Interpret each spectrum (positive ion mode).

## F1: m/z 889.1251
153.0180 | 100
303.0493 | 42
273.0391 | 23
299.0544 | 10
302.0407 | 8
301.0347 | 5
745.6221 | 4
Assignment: No confident match or formula. It comes off at 7.2 min.

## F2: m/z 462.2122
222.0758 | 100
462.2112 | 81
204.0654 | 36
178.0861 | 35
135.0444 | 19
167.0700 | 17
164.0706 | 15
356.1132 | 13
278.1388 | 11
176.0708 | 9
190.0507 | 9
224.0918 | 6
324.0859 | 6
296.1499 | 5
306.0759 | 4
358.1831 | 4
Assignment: No confident match or formula. It comes off at 7.2 min.

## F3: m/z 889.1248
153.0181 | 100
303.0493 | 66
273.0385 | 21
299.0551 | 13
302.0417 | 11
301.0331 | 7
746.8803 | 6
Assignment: Not annotated. It comes off at 7.2 min.

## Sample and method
Sample origin: Olea europaea
Mass spectrometer: Orbitrap Fusion
Setting: botanical garden, adult live plants
Material: stem
Study: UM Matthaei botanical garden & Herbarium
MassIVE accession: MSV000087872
